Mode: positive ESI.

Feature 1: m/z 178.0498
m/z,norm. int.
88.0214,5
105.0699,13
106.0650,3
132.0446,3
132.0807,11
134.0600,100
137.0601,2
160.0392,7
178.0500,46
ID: C9H8NO3+; most likely C9H7NO3 as [M+H]+. No structure assigned. Class: Indoles and derivatives. Confidence 0.90. Eluted at 8.6 min.
Fragment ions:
  134.0600: C8H8NO+ (loss of CO2)
  160.0392: C9H6NO2+ (loss of H2O)
  178.0500: precursor

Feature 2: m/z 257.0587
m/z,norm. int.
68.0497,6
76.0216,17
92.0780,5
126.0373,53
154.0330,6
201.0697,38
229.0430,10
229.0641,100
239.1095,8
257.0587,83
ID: Ion C10H13N2O4S+; neutral C10H12N2O4S, RDBE 6; structure open. Eluted at 8.6 min.
Fragment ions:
  68.0497: C4H6N+
  76.0216: C2H6NS+
  126.0373: C6H8NS+
  154.0330: C7H8NOS+
  201.0697: C8H13N2O2S+ (loss of C2O2)
  229.0641: C9H13N2O3S+ (loss of CO)
  257.0587: precursor

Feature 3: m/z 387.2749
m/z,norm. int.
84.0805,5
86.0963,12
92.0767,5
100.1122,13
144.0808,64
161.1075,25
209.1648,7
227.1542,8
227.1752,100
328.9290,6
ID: C22H35N4O2+; most likely C22H34N4O2 as [M+H]+. No structure assigned. Class: Indoles and derivatives. Confidence 0.97. Eluted at 8.7 min.
Fragment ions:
  84.0805: C5H10N+
  86.0963: C5H12N+
  100.1122: C6H14N+
  144.0808: C10H10N+
  161.1075: C10H13N2+
  209.1648: C12H21N2O+
  227.1542: C15H19N2+
  227.1752: C12H23N2O2+

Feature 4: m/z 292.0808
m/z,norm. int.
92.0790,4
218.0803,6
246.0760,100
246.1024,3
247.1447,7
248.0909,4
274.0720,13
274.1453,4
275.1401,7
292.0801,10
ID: C14H14NO6+; most likely C14H13NO6 as [M+H]+. No structure assigned. Confidence 0.92. Eluted at 8.6 min.
Fragment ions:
  218.0803: C12H12NO3+ (loss of C2H2O3)
  246.0760: C13H12NO4+ (loss of CH2O2)
  292.0801: precursor

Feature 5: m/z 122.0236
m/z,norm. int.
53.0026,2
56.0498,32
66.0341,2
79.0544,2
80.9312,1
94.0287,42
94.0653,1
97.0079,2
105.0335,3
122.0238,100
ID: The ion is C6H4NO2+. Confidence 0.99. Eluted at 8.7 min.
Fragment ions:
  66.0341: C4H4N+ (loss of C2O2)
  94.0287: C5H4NO+ (loss of CO)
  122.0238: precursor

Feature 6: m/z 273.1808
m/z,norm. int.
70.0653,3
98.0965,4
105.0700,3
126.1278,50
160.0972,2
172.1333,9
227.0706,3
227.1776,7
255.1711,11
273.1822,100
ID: The ion is C13H25N2O4+. Class: Carboxylic acids and derivatives. Confidence 0.99. Eluted at 8.6 min.
Fragment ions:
  70.0653: C4H8N+
  98.0965: C6H12N+
  105.0700: C8H9+
  126.1278: C8H16N+
  160.0972: C7H14NO3+
  172.1333: C9H18NO2+
  255.1711: C13H23N2O3+ (loss of H2O)
  273.1822: precursor

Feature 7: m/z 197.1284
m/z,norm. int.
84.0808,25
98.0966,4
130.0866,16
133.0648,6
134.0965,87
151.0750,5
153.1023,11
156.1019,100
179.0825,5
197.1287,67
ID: The ion is C10H17N2O2+. Confidence 0.98. Eluted at 8.6 min.
Fragment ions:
  84.0808: C5H10N+
  98.0966: C6H12N+ (loss of C4H5NO2)
  130.0866: C6H12NO2+ (loss of C4H5N)
  133.0648: C9H9O+ (loss of CH8N2O)
  134.0965: C9H12N+ (loss of CH5NO2)
  151.0750: C9H11O2+ (loss of CH6N2)
  153.1023: C8H13N2O+ (loss of C2H4O)
  156.1019: C8H14NO2+ (loss of C2H3N)
  197.1287: precursor

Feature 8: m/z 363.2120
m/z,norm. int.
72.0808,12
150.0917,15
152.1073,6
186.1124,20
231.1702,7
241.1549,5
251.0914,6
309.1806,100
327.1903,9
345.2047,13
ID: C16H31N2O7+; most likely C16H30N2O7 as [M+H]+. No structure assigned. Confidence 0.73. Eluted at 8.7 min.
Fragment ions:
  72.0808: C4H10N+
  150.0917: C9H12NO+
  152.1073: C9H14NO+
  186.1124: C9H16NO3+
  231.1702: C11H23N2O3+
  241.1549: C12H21N2O3+
  309.1806: C16H25N2O4+ (loss of 3 H2O)
  327.1903: C16H27N2O5+ (loss of 2 H2O)

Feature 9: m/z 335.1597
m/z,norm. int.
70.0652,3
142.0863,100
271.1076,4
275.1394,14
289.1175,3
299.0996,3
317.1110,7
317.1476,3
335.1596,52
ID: C17H23N2O5+; most likely C17H22N2O5 as [M+H]+. No structure assigned. Class: Carboxylic acids and derivatives. Confidence 0.90. Eluted at 8.7 min.
Fragment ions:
  142.0863: C7H12NO2+
  271.1076: C15H15N2O3+ (loss of C2H8O2)
  275.1394: C15H19N2O3+ (loss of C2H4O2)
  335.1596: precursor

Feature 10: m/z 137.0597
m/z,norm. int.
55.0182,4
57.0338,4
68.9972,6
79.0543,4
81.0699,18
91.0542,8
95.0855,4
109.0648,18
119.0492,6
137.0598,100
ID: The ion is C8H9O2+. Confidence 1.00. Eluted at 8.6 min.
Fragment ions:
  55.0182: C3H3O+ (loss of C5H6O)
  57.0338: C3H5O+ (loss of C5H4O)
  68.9972: C3HO2+ (loss of C5H8)
  79.0543: C6H7+ (loss of C2H2O2)
  81.0699: C6H9+ (loss of C2O2)
  91.0542: C7H7+ (loss of CH2O2)
  109.0648: C7H9O+ (loss of CO)
  119.0492: C8H7O+ (loss of H2O)
  137.0598: precursor

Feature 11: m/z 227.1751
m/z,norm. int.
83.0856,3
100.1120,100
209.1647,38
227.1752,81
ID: The ion is C12H23N2O2+. Confidence 1.00. Eluted at 8.7 min.
Fragment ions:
  100.1120: C6H14N+
  209.1647: C12H21N2O+ (loss of H2O)
  227.1752: precursor

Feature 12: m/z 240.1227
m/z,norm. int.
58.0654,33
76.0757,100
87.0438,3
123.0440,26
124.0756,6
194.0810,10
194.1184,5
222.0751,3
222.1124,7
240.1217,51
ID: C12H18NO4+; most likely C12H17NO4 as [M+H]+. No structure assigned. Class: Phenols. Confidence 0.95. Eluted at 8.6 min.
Fragment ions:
  58.0654: C3H8N+
  76.0757: C3H10NO+
  123.0440: C7H7O2+
  124.0756: C7H10NO+
  194.0810: C10H12NO3+ (loss of C2H6O)
  194.1184: C11H16NO2+ (loss of CH2O2)
  222.1124: C12H16NO3+ (loss of H2O)
  240.1217: precursor
Candidates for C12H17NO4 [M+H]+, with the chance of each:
  0.11 O=C(CCc1ccc(O)c(O)c1)NCCCO (in silico)
  0.07 3-(4-hydroxyphenyl)-2-(2-hydroxypropylamino)propanoic acid, CC(O)CNC(Cc1ccc(O)cc1)C(=O)O
  0.04 3-(4-hydroxyphenyl)-2-(3-hydroxypropylamino)propanoic acid, O=C(O)C(Cc1ccc(O)cc1)NCCCO
  0.78 other

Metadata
Source: Homo sapiens
Extract: lyophilized
Treatment: omnivore diet
Method: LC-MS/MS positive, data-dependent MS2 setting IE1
Material: stool
Study: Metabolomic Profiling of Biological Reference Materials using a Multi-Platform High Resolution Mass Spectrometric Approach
